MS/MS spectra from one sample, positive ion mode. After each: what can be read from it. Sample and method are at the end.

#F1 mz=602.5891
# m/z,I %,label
602.5927,2.23,C40H76NO2+ precursor
340.3591,2.27,
280.2648,20.31,C18H34NO+
264.2697,5.74,C18H34N+
262.2541,100.00,C18H32N+
250.2542,12.72,C17H32N+
Result: Ion formula C40H76NO2+; adduct and structure open. Likely class: Fatty Acyls. (p = 1.00). RT 23.9 min.

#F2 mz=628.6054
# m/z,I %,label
628.6079,9.93,C42H78NO2+ precursor
610.5949,8.65,C42H76NO+ (loss of H2O)
282.2803,21.95,C18H36NO+
280.2646,17.29,C18H34NO+
264.2696,100.00,C18H34N+
262.2541,82.13,C18H32N+
252.2697,11.43,C17H34N+
250.2540,9.81,C17H32N+
Result: Lipid: Cer 42:3;O2 (C42H79NO3, [M+H-H2O]+). Sum composition; the individual chains are not resolved. RT 23.9 min.

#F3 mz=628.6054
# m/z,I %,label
610.6049,100.00,
598.5977,13.32,
593.6315,5.04,
282.2627,2.76,
280.2444,2.44,
264.2700,33.01,C18H34N+
262.2605,30.13,
Result: [M+H-H2O]+ of Cer 18:1;O2/24:2, C42H79NO3 (rule-based lipid annotation). RT 23.9 min.

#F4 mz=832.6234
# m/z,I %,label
448.3569,10.39,C24H51NO4P+
385.2756,43.68,C25H37O3+
350.3799,9.71,C24H48N+
186.0789,6.84,
185.0778,20.79,
184.0742,100.00,C5H15NO4P+
133.1018,3.20,
131.0860,3.31,
119.0861,3.08,
93.0703,4.55,C7H9+
Result: Ion formula C49H87NO7P+; adduct and structure open. Likely class: Glycerophospholipids. (p = 0.97). RT 24.0 min.

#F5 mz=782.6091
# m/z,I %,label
420.3250,37.74,C22H47NO4P+
391.3231,17.12,C25H43O3+
363.2910,100.00,C23H39O3+
322.3485,29.35,C22H44N+
271.2434,16.89,C20H31+
264.2699,12.37,C18H34N+
205.1959,17.97,C15H25+
184.0746,14.43,C5H15NO4P+
121.1019,13.99,C9H13+
95.0858,14.51,C7H11+
Result: Ion formula C45H85NO7P+; adduct and structure open. Likely class: Glycerophospholipids. (p = 0.99). RT 24.0 min.

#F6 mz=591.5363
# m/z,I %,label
591.5370,100.00,C38H71O4+ precursor
265.2538,12.17,C18H33O+
253.2538,8.67,C17H33O+
135.1174,14.37,C10H15+
123.1174,16.47,C9H15+
121.1017,13.81,C9H13+
111.1173,11.83,C8H15+
109.1016,28.42,C8H13+
97.1015,23.56,C7H13+
95.0859,38.23,C7H11+
Result: Ion formula C38H71O4+; adduct and structure open. Likely class: Glycerolipids. (p = 1.00). RT 24.0 min.

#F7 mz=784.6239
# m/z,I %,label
766.7436,5.37,
446.3436,5.97,
395.3537,100.00,C25H47O3+
390.2787,15.47,C20H41NO4P+
367.3222,27.64,C23H43O3+
339.2910,37.79,C21H39O3+
292.3014,7.79,C20H38N+
184.0742,30.05,C5H15NO4P+
109.1016,4.87,C8H13+
97.1017,4.93,C7H13+
Result: Lipid PE O-40:3 (C45H86NO7P, [M+H]+); chains and positions are not fixed. (p = 0.98). RT 24.1 min.

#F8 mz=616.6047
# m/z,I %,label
616.6076,4.25,C41H78NO2+ precursor
598.5957,3.54,
282.2806,21.06,C18H36NO+
268.2648,8.27,C17H34NO+
264.2699,100.00,C18H34N+
264.2498,2.10,
252.2699,12.13,C17H34N+
250.2542,42.82,C17H32N+
238.2542,4.38,C16H32N+
Result: Cer 41:2;O2, C41H79NO3, [M+H-H2O]+; ceramide by its class-specific fragments. RT 24.2 min.

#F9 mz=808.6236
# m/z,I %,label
448.3568,35.42,C24H51NO4P+
361.2752,100.00,C23H37O3+
350.3800,25.59,C24H48N+
269.2272,9.91,C20H29+
203.1806,16.67,C15H23+
164.0090,8.54,
133.1020,9.61,C10H13+
129.0552,9.28,C6H9O3+
119.0861,11.60,C9H11+
95.0858,9.91,C7H11+
Result: Ion formula C47H87NO7P+; adduct and structure open. Likely class: Glycerophospholipids. (p = 0.99). RT 24.2 min.

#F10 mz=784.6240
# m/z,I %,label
421.3698,18.36,C27H49O3+
395.3538,71.78,C25H47O3+
393.3381,100.00,C25H45O3+
392.2943,15.05,C20H43NO4P+
390.2787,11.68,C20H41NO4P+
339.2907,15.64,C21H39O3+
311.2594,6.88,C19H35O3+
294.3168,11.48,C20H40N+
109.1016,6.27,C8H13+
95.0858,7.43,C7H11+
Result: Ion formula C45H87NO7P+; adduct and structure open. Likely class: Glycerophospholipids. (p = 1.00). RT 24.3 min.

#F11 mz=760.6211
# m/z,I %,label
619.6050,61.08,C41H79O3+
397.3600,30.40,
396.3572,44.82,
395.3537,20.34,C25H47O3+
369.3288,21.51,
368.3257,31.54,
367.3221,19.27,C23H43O3+
340.2939,15.08,
184.0742,100.00,C5H15NO4P+
97.1015,12.32,C7H13+
Result: Ion formula C43H87NO7P+; adduct and structure open. Likely class: Glycerophospholipids. (p = 0.98). RT 24.3 min.

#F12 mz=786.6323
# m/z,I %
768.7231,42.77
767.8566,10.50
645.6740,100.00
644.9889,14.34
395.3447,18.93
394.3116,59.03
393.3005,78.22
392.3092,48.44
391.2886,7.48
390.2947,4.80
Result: Unassigned. RT 24.3 min.

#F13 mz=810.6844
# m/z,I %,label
648.6317,3.78,
632.6368,6.32,C42H82NO2+
630.6212,14.60,C42H80NO2+
618.6214,3.67,
384.3854,3.46,
366.3750,2.13,
282.2805,8.77,C18H36NO+
264.2698,100.00,C18H34N+
252.2698,19.37,C17H34N+
Result: hexosylceramide; HexCer 18:1;O2/24:1; C48H91NO8; [M+H]+. RT 24.4 min.

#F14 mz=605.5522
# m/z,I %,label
605.5527,100.00,C39H73O4+ precursor
293.2856,9.31,C20H37O+
265.2541,9.16,C18H33O+
135.1176,9.21,C10H15+
123.1175,14.95,C9H15+
121.1019,8.87,C9H13+
111.1175,12.26,C8H15+
109.1018,26.68,C8H13+
97.1017,21.68,C7H13+
95.0860,35.06,C7H11+
Result: Ion C39H73O4+, likely [M+H-H2O]+ of C39H74O5; structure open. Likely class: Glycerolipids. (p = 0.94). RT 24.4 min.

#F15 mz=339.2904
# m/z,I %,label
339.2910,100.00,C21H39O3+ precursor
265.2540,6.50,C18H33O+ (loss of C3H6O2)
149.1331,8.75,C11H17+
135.1174,15.36,C10H15+
123.1172,6.40,C9H15+
121.1017,17.03,C9H13+
111.1172,8.37,C8H15+
109.1016,17.40,C8H13+
97.1015,18.58,C7H13+
95.0859,22.09,C7H11+
Result: Ion formula C21H39O3+; adduct and structure open. (p = 1.00). RT 24.4 min.

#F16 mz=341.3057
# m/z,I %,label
341.3069,100.00,C21H41O3+ precursor
285.2803,12.19,C18H37O2+ (loss of C3H4O)
267.2696,2.71,C18H35O+ (loss of C3H6O2)
137.1332,2.60,C10H17+
123.1175,5.33,C9H15+
111.1174,3.93,C8H15+
109.1017,9.71,C8H13+
103.0759,1.91,C5H11O2+
97.1016,7.91,C7H13+
95.0860,14.09,C7H11+
Result: Ion formula C21H41O3+; adduct and structure open. Likely class: Glycerolipids. (p = 1.00). RT 24.4 min.

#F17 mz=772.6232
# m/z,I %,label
754.7402,14.19,
409.3694,12.00,C26H49O3+
395.3537,93.86,C25H47O3+
381.3385,89.87,C24H45O3+
367.3223,26.01,C23H43O3+
313.2742,15.01,C19H37O3+
294.3166,11.73,C20H40N+
184.0742,100.00,C5H15NO4P+
123.1173,13.16,C9H15+
109.1016,12.26,C8H13+
Result: Lipid: PC O-36:2 (C44H86NO7P, [M+H]+). RT 24.5 min.

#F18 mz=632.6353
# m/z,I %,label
614.6267,54.44,C42H80NO+ (loss of H2O)
366.3751,6.12,C24H48NO+
349.3484,3.15,
284.2964,19.15,C18H38NO+
282.2807,6.64,C18H36NO+
266.2856,100.00,C18H36N+
265.2737,5.33,
264.2701,30.44,C18H34N+
252.2701,3.48,
97.1016,3.83,
Result: Ion formula C42H82NO2+; adduct and structure open. (p = 0.99). RT 24.6 min.

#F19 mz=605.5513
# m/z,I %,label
605.5530,100.00,C39H73O4+ precursor
265.2515,12.52,
264.2699,12.63,
135.1174,13.83,C10H15+
123.1174,16.28,C9H15+
121.1017,14.00,C9H13+
111.1173,15.36,C8H15+
109.1016,28.49,C8H13+
97.1015,26.10,C7H13+
95.0859,36.82,C7H11+
Result: Ion C39H73O4+, likely [M+H-H2O]+ of C39H74O5; structure open. Likely class: Glycerolipids. (p = 0.94). RT 24.6 min.

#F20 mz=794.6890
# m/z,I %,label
632.6373,2.84,
616.6422,4.04,C42H82NO+
368.3907,3.02,
283.2841,2.28,
282.2806,14.53,C18H36NO+
265.2733,15.91,
264.2699,100.00,C18H34N+
253.2735,2.07,
252.2701,14.84,C17H34N+
Result: Ion C48H92NO7+, likely [M+H-H2O]+ of C48H93NO8; structure open. Likely class: Sphingolipids. (p = 0.99). RT 24.6 min.

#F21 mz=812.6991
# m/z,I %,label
794.7600,39.37,
758.6987,12.19,
707.6821,18.25,
635.7131,13.54,
604.4366,12.41,
581.1129,13.34,
447.2929,12.85,
264.2704,100.00,C18H34N+
221.1393,17.04,
184.0737,35.59,
Result: Fragments are those of a hexosylceramide. Mass fits HexCer 18:1;O2/24:0, C48H93NO8, as [M+H]+. RT 24.6 min.

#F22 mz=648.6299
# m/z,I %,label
648.6326,15.14,C42H82NO3+ precursor
592.3637,12.12,
282.2802,22.06,C18H36NO+
264.2700,100.00,C18H34N+
252.2703,10.69,C17H34N+
123.1177,7.39,C9H15+
111.1173,16.25,C8H15+
109.1017,10.69,C8H13+
97.1016,14.10,C7H13+
95.0859,9.68,C7H11+
Result: ceramide; Cer 18:1;O2/24:1; C42H81NO3; [M+H]+. RT 24.6 min.

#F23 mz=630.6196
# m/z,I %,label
630.6230,3.56,C42H80NO2+ precursor
612.6104,3.63,
282.2804,20.68,C18H36NO+
280.2648,10.00,C18H34NO+
264.2697,100.00,C18H34N+
262.2542,49.34,C18H32N+
252.2698,12.30,C17H34N+
250.2541,5.92,C17H32N+
Result: Lipid: Cer 42:2;O2 (C42H81NO3, [M+H-H2O]+). RT 24.7 min.

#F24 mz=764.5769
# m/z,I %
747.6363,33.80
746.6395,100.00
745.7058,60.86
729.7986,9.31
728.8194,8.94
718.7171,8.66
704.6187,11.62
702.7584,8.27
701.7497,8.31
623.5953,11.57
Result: Unassigned. RT 24.8 min.

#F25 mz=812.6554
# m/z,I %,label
474.3727,15.88,C26H53NO4P+
423.3852,14.81,C27H51O3+
421.3701,8.18,C27H49O3+
395.3533,4.53,C25H47O3+
376.3958,9.25,C26H50N+
367.3228,6.54,C23H43O3+
339.2910,100.00,C21H39O3+
184.0743,11.64,C5H15NO4P+
109.1015,4.91,C8H13+
95.0858,4.59,C7H11+
Result: Ion C47H91NO7P+, likely [M+H]+ of C47H90NO7P; structure open. Likely class: Glycerophospholipids. (p = 0.99). RT 24.9 min.

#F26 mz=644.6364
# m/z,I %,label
644.6407,4.74,C43H82NO2+ precursor
626.6277,3.97,
296.2963,11.79,C19H38NO+
282.2805,20.72,C18H36NO+
278.2857,55.91,C19H36N+
266.2855,6.45,C18H36N+
264.2700,100.00,C18H34N+
262.2544,2.24,
252.2700,12.32,C17H34N+
250.2543,3.50,
Result: Fragments are those of a ceramide. Mass fits Cer 43:2;O2, C43H83NO3, as [M+H-H2O]+. RT 25.0 min.

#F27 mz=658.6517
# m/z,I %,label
658.6559,3.57,C44H84NO2+ precursor
640.6434,2.70,
310.3121,3.73,
292.3015,19.63,C20H38N+
282.2807,20.84,C18H36NO+
280.3014,2.17,
264.2700,100.00,C18H34N+
252.2700,11.88,C17H34N+
Result: Lipid: Cer 18:1;O2/26:1 (C44H85NO3, [M+H-H2O]+). RT 25.4 min.

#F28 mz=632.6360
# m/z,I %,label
632.6380,7.91,C42H82NO2+ precursor
615.6301,3.63,
614.6268,3.86,
368.3906,3.09,
283.2840,7.65,
282.2807,21.70,C18H36NO+
265.2733,36.25,
264.2700,100.00,C18H34N+
253.2735,3.69,
252.2700,10.91,C17H34N+
Result: Level 3: Cer 18:1;O2/24:0 | C42H83NO3 | [M+H-H2O]+. RT 25.4 min.

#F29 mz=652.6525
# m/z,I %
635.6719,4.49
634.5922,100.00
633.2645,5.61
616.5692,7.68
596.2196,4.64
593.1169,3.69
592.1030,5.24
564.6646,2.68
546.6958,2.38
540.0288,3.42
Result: No confident match or formula. RT 25.5 min.

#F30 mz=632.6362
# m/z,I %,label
368.3909,2.39,
282.2806,20.95,C18H36NO+
264.2700,100.00,C18H34N+
252.2700,12.18,C17H34N+
Result: [M+H-H2O]+ of Cer 18:1;O2/24:0, C42H83NO3 (rule-based lipid annotation). Double-bond positions are not determined. RT 25.6 min.

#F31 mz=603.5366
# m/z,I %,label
603.5380,100.00,C39H71O4+ precursor
265.2539,35.13,C18H33O+
149.1331,13.59,C11H17+
135.1175,24.44,C10H15+
123.1174,13.77,C9H15+
121.1017,25.81,C9H13+
111.1173,14.94,C8H15+
109.1017,25.88,C8H13+
97.1016,25.29,C7H13+
95.0859,37.99,C7H11+
Result: Ion C39H71O4+, likely [M+H-H2O]+ of C39H72O5; structure open. Likely class: Glycerolipids. (p = 0.96). RT 25.7 min.

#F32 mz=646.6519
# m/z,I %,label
646.6566,2.92,C43H84NO2+ precursor
628.6425,2.48,
382.4059,2.49,
296.2959,8.81,C19H38NO+
292.3010,2.88,
282.2802,20.32,C18H36NO+
278.2853,45.24,C19H36N+
266.2850,5.01,C18H36N+
264.2696,100.00,C18H34N+
252.2696,11.74,C17H34N+
Result: Fragments are those of a ceramide. Mass fits Cer 43:1;O2, C43H85NO3, as [M+H-H2O]+. Sum composition; the individual chains are not resolved. RT 25.8 min.

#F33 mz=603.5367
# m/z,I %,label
603.5375,100.00,C39H71O4+ precursor
265.2539,47.80,C18H33O+
247.2433,22.85,C18H31+
149.1332,23.99,C11H17+
135.1175,43.95,C10H15+
121.1018,41.41,C9H13+
111.1173,24.37,C8H15+
109.1017,43.80,C8H13+
97.1016,42.72,C7H13+
95.0859,66.26,C7H11+
Result: Ion formula C39H71O4+; adduct and structure open. Likely class: Glycerolipids. (p = 1.00). RT 25.9 min.

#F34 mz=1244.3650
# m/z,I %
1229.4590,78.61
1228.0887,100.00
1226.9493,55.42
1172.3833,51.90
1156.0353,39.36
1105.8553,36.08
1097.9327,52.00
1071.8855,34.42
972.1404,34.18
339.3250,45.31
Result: No confident match or formula. RT 25.9 min.

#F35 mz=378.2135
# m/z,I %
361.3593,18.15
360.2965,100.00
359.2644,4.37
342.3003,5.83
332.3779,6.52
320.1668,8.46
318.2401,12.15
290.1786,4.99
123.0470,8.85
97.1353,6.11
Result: No annotation. RT 26.1 min.

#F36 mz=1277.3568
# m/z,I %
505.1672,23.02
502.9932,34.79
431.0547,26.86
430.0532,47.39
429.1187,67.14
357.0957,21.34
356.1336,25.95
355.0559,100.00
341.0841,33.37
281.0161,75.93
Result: Unassigned. RT 26.2 min.

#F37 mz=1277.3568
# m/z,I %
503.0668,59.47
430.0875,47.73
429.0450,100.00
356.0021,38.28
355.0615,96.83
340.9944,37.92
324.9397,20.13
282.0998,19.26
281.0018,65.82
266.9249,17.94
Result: Unknown. RT 26.2 min.

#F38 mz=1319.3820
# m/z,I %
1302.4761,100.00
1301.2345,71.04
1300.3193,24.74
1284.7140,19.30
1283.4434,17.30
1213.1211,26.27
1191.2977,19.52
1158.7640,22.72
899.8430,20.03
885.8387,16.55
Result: Not annotated. RT 26.2 min.

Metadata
Source: Homo sapiens
MS platform: LTQ Orbitrap Velos
Study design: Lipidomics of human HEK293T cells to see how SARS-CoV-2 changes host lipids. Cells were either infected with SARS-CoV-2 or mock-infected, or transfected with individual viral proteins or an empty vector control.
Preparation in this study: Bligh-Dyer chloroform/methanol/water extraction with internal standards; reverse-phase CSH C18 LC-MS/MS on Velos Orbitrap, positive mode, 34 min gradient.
Treatment: SARS-CoV-2 infection (USA-WA1/2020)
Strain: HEK293T-ACE2
Material: cells
Time: 24 h
Dataset: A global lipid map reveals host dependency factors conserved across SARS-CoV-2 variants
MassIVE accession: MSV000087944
